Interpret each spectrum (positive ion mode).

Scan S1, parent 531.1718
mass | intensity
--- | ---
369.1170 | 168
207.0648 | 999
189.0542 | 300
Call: Ion formula C23H31O14+; adduct and structure open. Estimated probability 0.99. Retention time: 1.9 min.
Annotated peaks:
189.0542 C11H9O3+
207.0648 C11H11O4+
369.1170 C17H21O9+

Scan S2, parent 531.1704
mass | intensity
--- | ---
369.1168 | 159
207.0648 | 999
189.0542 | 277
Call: Ion formula C23H31O14+; adduct and structure open. Estimated probability 0.99. Retention time: 1.9 min.
Annotated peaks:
189.0542 C11H9O3+
207.0648 C11H11O4+
369.1168 C17H21O9+

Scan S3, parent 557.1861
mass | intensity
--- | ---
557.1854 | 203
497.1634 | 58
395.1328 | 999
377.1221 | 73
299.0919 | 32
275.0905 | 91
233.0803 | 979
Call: Ion C25H33O14+, likely [M+H]+ of C25H32O14; structure open. Likely class: Organooxygen compounds. Estimated probability 0.94. Retention time: 2.0 min.
Structure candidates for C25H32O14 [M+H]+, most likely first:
CC(=O)c1c(C)cc2cc(O)cc(OC3OC(COC4OC(CO)C(O)C(O)C4O)C(O)C(O)C3O)c2c1O (in silico): 0.09
CC(=O)c1c(C)cc2cc(OC3OC(CO)C(O)C(O)C3O)cc(OC3OC(CO)C(O)C(O)C3O)c2c1O: 0.08
none of these: 0.83
Annotated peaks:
233.0803 C13H13O4+
275.0905 C15H15O5+
377.1221 C19H21O8+
395.1328 C19H23O9+
497.1634 C23H29O12+
557.1854 C25H33O14+ (precursor)

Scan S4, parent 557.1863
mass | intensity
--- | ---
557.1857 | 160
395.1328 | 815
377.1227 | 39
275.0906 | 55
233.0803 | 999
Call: Ion C25H33O14+, likely [M+H]+ of C25H32O14; structure open. Estimated probability 0.99. Retention time: 2.0 min.
Annotated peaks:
233.0803 C13H13O4+
275.0906 C15H15O5+
395.1328 C19H23O9+
557.1857 C25H33O14+ (precursor)

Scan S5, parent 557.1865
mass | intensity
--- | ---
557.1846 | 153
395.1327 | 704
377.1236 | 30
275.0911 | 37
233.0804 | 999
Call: Ion C25H33O14+, likely [M+H]+ of C25H32O14; structure open. Estimated probability 0.99. Retention time: 2.0 min.
Annotated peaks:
233.0804 C13H13O4+
395.1327 C19H23O9+
557.1846 C25H33O14+ (precursor)

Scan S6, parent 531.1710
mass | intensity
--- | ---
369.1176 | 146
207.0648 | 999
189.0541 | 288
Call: Ion formula C23H31O14+; adduct and structure open. Estimated probability 0.99. Retention time: 2.0 min.
Annotated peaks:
189.0541 C11H9O3+
207.0648 C11H11O4+
369.1176 C17H21O9+

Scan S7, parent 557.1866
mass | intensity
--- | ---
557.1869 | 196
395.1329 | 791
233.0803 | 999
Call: Ion C25H33O14+, likely [M+H]+ of C25H32O14; structure open. Estimated probability 0.99. Retention time: 2.0 min.
Annotated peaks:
233.0803 C13H13O4+
395.1329 C19H23O9+
557.1869 C25H33O14+ (precursor)

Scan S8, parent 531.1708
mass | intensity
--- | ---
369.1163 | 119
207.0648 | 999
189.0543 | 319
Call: Ion formula C23H31O14+; adduct and structure open. Estimated probability 0.99. Retention time: 2.0 min.
Annotated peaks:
189.0543 C11H9O3+
207.0648 C11H11O4+

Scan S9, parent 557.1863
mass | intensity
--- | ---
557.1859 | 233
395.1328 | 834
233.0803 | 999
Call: Ion C25H33O14+, likely [M+H]+ of C25H32O14; structure open. Estimated probability 0.99. Retention time: 2.0 min.
Annotated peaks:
233.0803 C13H13O4+
395.1328 C19H23O9+
557.1859 C25H33O14+ (precursor)

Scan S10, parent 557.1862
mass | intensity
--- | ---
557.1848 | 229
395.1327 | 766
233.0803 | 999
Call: Ion C25H33O14+, likely [M+H]+ of C25H32O14; structure open. Estimated probability 0.99. Retention time: 2.0 min.
Annotated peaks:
233.0803 C13H13O4+
395.1327 C19H23O9+
557.1848 C25H33O14+ (precursor)

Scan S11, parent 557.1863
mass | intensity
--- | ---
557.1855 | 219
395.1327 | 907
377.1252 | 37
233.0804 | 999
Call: Ion C25H33O14+, likely [M+H]+ of C25H32O14; structure open. Estimated probability 0.99. Retention time: 2.0 min.
Annotated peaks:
233.0804 C13H13O4+
395.1327 C19H23O9+
557.1855 C25H33O14+ (precursor)

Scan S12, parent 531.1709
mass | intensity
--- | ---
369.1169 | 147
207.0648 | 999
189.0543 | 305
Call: Ion formula C23H31O14+; adduct and structure open. Estimated probability 0.99. Retention time: 2.0 min.
Annotated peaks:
189.0543 C11H9O3+
207.0648 C11H11O4+
369.1169 C17H21O9+

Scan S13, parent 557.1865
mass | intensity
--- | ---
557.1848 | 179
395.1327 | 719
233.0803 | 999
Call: Ion C25H33O14+, likely [M+H]+ of C25H32O14; structure open. Estimated probability 0.99. Retention time: 2.0 min.
Annotated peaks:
233.0803 C13H13O4+
395.1327 C19H23O9+
557.1848 C25H33O14+ (precursor)

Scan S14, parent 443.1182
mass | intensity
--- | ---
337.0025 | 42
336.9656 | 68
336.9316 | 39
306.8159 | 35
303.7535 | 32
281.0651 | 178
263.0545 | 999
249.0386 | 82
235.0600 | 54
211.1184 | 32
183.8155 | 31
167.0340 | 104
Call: Tentative composition C19H23O12+. Estimated probability 0.80. Retention time: 2.1 min.
Annotated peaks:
167.0340 C8H7O4+
235.0600 C12H11O5+
249.0386 C12H9O6+
263.0545 C13H11O6+
281.0651 C13H13O7+

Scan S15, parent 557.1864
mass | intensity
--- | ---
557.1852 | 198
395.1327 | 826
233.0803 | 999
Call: Ion formula C25H33O14+; adduct and structure open. Estimated probability 0.93. Retention time: 2.1 min.
Annotated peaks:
233.0803 C13H13O4+
395.1327 C19H23O9+
557.1852 C25H33O14+ (precursor)

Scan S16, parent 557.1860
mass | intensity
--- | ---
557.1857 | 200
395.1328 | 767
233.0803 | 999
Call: Ion C25H33O14+, likely [M+H]+ of C25H32O14; structure open. Estimated probability 0.99. Retention time: 2.1 min.
Annotated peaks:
233.0803 C13H13O4+
395.1328 C19H23O9+
557.1857 C25H33O14+ (precursor)

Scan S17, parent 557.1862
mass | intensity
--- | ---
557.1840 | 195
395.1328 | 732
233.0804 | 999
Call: Ion C25H33O14+, likely [M+H]+ of C25H32O14; structure open. Estimated probability 0.99. Retention time: 2.1 min.
Annotated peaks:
233.0804 C13H13O4+
395.1328 C19H23O9+
557.1840 C25H33O14+ (precursor)

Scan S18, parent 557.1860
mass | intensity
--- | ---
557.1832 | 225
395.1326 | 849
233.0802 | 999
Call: Ion C25H33O14+, likely [M+H]+ of C25H32O14; structure open. Estimated probability 0.99. Retention time: 2.1 min.
Annotated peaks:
233.0802 C13H13O4+
395.1326 C19H23O9+
557.1832 C25H33O14+ (precursor)

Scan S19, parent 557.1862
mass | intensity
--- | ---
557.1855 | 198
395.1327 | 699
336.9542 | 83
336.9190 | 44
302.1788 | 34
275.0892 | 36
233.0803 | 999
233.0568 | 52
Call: Ion C25H33O14+, likely [M+H]+ of C25H32O14; structure open. Estimated probability 0.98. Retention time: 2.1 min.
Annotated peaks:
233.0803 C13H13O4+
395.1327 C19H23O9+
557.1855 C25H33O14+ (precursor)

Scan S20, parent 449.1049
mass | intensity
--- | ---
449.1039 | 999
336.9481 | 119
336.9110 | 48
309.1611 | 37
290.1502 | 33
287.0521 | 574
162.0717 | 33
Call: Not annotated. Retention time: 2.1 min.

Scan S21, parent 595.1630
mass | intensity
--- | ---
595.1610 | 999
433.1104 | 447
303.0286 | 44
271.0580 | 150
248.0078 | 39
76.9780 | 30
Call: Ion formula C25H32NaO15+; adduct and structure open. Estimated probability 0.96. Retention time: 3.0 min.
Annotated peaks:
271.0580 C13H12NaO5+
433.1104 C19H22NaO10+
595.1610 C25H32NaO15+ (precursor)

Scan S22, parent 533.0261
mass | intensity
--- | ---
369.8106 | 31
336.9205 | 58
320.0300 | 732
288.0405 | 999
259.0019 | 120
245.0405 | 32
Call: Not annotated. Retention time: 3.0 min.

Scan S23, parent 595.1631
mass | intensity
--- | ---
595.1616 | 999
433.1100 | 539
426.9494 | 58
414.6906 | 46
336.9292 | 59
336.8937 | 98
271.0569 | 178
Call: Ion formula C25H32NaO15+; adduct and structure open. Estimated probability 0.95. Retention time: 3.0 min.
Annotated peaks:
271.0569 C13H12NaO5+
433.1100 C19H22NaO10+
595.1616 C25H32NaO15+ (precursor)

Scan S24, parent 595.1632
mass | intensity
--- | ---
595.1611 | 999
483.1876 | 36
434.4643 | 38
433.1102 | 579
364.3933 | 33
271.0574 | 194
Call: Ion formula C25H32NaO15+; adduct and structure open. Estimated probability 0.95. Retention time: 3.1 min.
Annotated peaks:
271.0574 C13H12NaO5+
433.1102 C19H22NaO10+
483.1876 C23H31O11+
595.1611 C25H32NaO15+ (precursor)

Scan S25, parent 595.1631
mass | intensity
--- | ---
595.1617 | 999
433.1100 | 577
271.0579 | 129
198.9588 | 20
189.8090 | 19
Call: Ion formula C25H32NaO15+; adduct and structure open. Estimated probability 0.96. Retention time: 3.2 min.
Structure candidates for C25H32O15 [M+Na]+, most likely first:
COc1cc(-c2c(C)cc(OC3OC(CO)C(O)C(O)C3O)cc2OC2OC(CO)C(O)C(O)C2O)oc(=O)c1: 0.13
none of these: 0.87
Annotated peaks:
271.0579 C13H12NaO5+
433.1100 C19H22NaO10+
595.1617 C25H32NaO15+ (precursor)

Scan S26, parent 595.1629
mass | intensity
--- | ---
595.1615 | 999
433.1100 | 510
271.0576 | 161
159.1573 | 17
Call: Ion formula C25H32NaO15+; adduct and structure open. Estimated probability 0.96. Retention time: 3.3 min.
Structure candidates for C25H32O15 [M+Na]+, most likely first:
COc1cc(-c2c(C)cc(OC3OC(CO)C(O)C(O)C3O)cc2OC2OC(CO)C(O)C(O)C2O)oc(=O)c1: 0.28
none of these: 0.72
Annotated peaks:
271.0576 C13H12NaO5+
433.1100 C19H22NaO10+
595.1615 C25H32NaO15+ (precursor)

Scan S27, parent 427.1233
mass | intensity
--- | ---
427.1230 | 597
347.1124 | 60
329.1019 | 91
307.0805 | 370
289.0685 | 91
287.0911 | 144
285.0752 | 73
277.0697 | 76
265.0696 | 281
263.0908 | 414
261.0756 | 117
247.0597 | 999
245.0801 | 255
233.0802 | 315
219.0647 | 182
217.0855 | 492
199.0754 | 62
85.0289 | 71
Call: Ion C19H23O11+, likely [M+H]+ of C19H22O11; structure open. Estimated probability 0.98. Retention time: 3.3 min.
Annotated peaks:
85.0289 C4H5O2+
199.0754 C13H11O2+
217.0855 C13H13O3+
219.0647 C12H11O4+
233.0802 C13H13O4+
245.0801 C14H13O4+
247.0597 C13H11O5+
261.0756 C14H13O5+
263.0908 C14H15O5+
265.0696 C13H13O6+
277.0697 C14H13O6+
285.0752 C16H13O5+
287.0911 C16H15O5+
307.0805 C15H15O7+
329.1019 C18H17O6+
347.1124 C18H19O7+
427.1230 C19H23O11+ (precursor)

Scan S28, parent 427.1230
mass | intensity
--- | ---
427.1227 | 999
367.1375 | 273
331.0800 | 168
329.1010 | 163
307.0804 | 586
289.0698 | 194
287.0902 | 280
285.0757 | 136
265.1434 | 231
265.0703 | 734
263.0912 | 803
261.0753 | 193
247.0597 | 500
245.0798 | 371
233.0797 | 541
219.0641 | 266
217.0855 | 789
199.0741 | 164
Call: Ion C19H23O11+, likely [M+H]+ of C19H22O11; structure open. Estimated probability 0.98. Retention time: 3.4 min.
Annotated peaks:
217.0855 C13H13O3+
245.0798 C14H13O4+
247.0597 C13H11O5+
261.0753 C14H13O5+
263.0912 C14H15O5+
265.0703 C13H13O6+
265.1434 C15H21O4+
285.0757 C16H13O5+
287.0902 C16H15O5+
289.0698 C15H13O6+
307.0804 C15H15O7+
329.1010 C18H17O6+
331.0800 C17H15O7+
427.1227 C19H23O11+ (precursor)

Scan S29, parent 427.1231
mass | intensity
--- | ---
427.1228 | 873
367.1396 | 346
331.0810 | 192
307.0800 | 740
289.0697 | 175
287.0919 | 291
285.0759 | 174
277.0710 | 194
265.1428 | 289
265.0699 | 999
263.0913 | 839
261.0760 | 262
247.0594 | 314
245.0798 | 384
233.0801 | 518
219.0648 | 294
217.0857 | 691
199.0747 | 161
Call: Ion C19H23O11+, likely [M+H]+ of C19H22O11; structure open. Estimated probability 0.98. Retention time: 3.4 min.
Annotated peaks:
199.0747 C13H11O2+
217.0857 C13H13O3+
219.0648 C12H11O4+
233.0801 C13H13O4+
245.0798 C14H13O4+
247.0594 C13H11O5+
261.0760 C14H13O5+
263.0913 C14H15O5+
265.0699 C13H13O6+
265.1428 C15H21O4+
277.0710 C14H13O6+
285.0759 C16H13O5+
287.0919 C16H15O5+
289.0697 C15H13O6+
307.0800 C15H15O7+
331.0810 C17H15O7+
427.1228 C19H23O11+ (precursor)

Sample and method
Organism or sample type: Aloe camperi
Mass spectrometer: Orbitrap Fusion
Sample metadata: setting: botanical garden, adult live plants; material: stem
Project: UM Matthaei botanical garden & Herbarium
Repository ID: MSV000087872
